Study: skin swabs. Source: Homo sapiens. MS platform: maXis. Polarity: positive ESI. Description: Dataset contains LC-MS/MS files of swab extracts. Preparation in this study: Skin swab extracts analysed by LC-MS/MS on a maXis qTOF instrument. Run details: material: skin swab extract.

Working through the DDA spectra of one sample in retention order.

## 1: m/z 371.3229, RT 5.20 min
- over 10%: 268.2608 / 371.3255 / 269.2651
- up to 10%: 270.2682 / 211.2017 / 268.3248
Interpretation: Ion formula C21H43N2O3+; adduct and structure open.
Peak assignments: m/z 268.2608 C17H34NO+ | m/z 371.3255 precursor

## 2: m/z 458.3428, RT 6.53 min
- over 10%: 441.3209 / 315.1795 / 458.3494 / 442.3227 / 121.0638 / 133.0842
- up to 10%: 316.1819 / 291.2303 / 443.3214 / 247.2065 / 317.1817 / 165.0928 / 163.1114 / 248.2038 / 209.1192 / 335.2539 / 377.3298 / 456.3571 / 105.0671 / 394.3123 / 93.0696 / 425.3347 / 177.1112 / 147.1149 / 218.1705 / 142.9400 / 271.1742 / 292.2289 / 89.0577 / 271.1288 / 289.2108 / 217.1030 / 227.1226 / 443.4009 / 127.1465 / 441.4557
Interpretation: C25H48NO6+; most likely C25H44O6 as [M+NH4]+. No structure assigned. Class: Benzene and substituted derivatives.
Chance of each structure for C25H44O6 [M+NH4]+: CCCCCCC(C)(C)c1ccc(OCCOCCOCCOCCOCCO)cc1: 50% | CCCCCCCCCc1ccc(OCCOCCOCCOCCOCCO)cc1: 6% | CCC(C)CCC(CC)c1ccc(OCCOCCOCCOCCOCCO)cc1: 4% | CCCCCC(C)(CC)c1ccc(OCCOCCOCCOCCOCCO)cc1: 4% | something else: 36%
Peak assignments: m/z 121.0638 C8H9O+ | m/z 247.2065 C17H27O+ | m/z 315.1795 C16H27O6+ | m/z 441.3209 C25H45O6+ | m/z 458.3494 precursor

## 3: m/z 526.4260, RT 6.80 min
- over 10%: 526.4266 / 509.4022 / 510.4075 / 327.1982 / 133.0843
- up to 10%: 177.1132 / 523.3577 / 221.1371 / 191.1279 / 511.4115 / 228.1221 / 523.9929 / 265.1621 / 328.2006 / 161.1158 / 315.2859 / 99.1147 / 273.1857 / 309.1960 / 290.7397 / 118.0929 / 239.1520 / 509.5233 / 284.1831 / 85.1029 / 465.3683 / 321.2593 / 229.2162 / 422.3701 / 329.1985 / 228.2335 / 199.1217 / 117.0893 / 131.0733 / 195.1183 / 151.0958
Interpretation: C27H60NO8+; most likely C27H56O8 as [M+NH4]+. No structure assigned. Class: Organooxygen compounds.
Chance of each structure for C27H56O8 [M+NH4]+: CC(C)CCCCCCCCCCOCCOCCOCCOCCOCCOCCOCCO: 16% | CCCCCCCCCCCCCOCCOCCOCCOCCOCCOCCOCCO: 13% | something else: 71%
Peak assignments: m/z 191.1279 C9H19O4+ | m/z 228.1221 C11H18NO4+ | m/z 327.1982 C14H31O8+ | m/z 509.4022 C27H57O8+ | m/z 526.4266 precursor

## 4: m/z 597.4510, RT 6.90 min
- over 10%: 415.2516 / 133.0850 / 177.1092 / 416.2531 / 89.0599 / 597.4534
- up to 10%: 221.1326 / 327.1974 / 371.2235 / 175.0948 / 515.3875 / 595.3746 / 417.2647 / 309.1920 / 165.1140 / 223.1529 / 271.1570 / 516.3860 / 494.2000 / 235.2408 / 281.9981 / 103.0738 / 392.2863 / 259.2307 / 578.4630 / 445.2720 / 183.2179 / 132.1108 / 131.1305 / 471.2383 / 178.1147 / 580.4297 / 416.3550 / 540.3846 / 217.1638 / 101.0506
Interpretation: C31H65O10+; most likely C31H64O10 as [M+H]+. No structure assigned. Class: Organooxygen compounds.
Chance of each structure for C31H64O10 [M+H]+: CCCCCCCCCCCC(C)OCCOCCOCCOCCOCCOCCOCCOCCOCCO (in silico): 7% | CCCCCCCCCCCCCOCCOCCOCCOCCOCCOCCOCCOCCOCCO: 6% | CCCCCCCC(CCCCC)OCCOCCOCCOCCOCCOCCOCCOCCOCCO: 4% | something else: 83%
Peak assignments: m/z 89.0599 C4H9O2+ | m/z 133.0850 C6H13O3+ | m/z 175.0948 C8H15O4+ | m/z 221.1326 C17H17+ | m/z 371.2235 C16H35O9+ | m/z 415.2516 C18H39O10+ | m/z 515.3875 C29H55O7+ | m/z 597.4534 precursor

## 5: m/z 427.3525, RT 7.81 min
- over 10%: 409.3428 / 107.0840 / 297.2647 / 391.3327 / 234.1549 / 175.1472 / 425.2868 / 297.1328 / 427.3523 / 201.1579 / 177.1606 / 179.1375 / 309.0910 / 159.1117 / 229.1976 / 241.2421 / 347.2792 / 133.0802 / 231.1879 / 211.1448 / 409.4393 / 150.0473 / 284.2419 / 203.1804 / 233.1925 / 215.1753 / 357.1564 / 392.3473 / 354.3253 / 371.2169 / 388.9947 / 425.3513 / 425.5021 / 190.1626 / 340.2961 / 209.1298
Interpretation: Formula only (level 4): C24H46N2O4, [M+H]+.
Peak assignments: m/z 107.0840 C8H11+ | m/z 159.1117 C7H15N2O2+ | m/z 175.1472 C13H19+ | m/z 177.1606 C8H21N2O2+ | m/z 179.1375 C7H19N2O3+ | m/z 201.1579 C10H21N2O2+ | m/z 203.1804 C15H23+ | m/z 211.1448 C11H19N2O2+ | m/z 215.1753 C11H23N2O2+ | m/z 231.1879 C15H23N2+ | m/z 391.3327 C24H43N2O2+ | m/z 409.3428 C24H45N2O3+ | m/z 427.3523 precursor
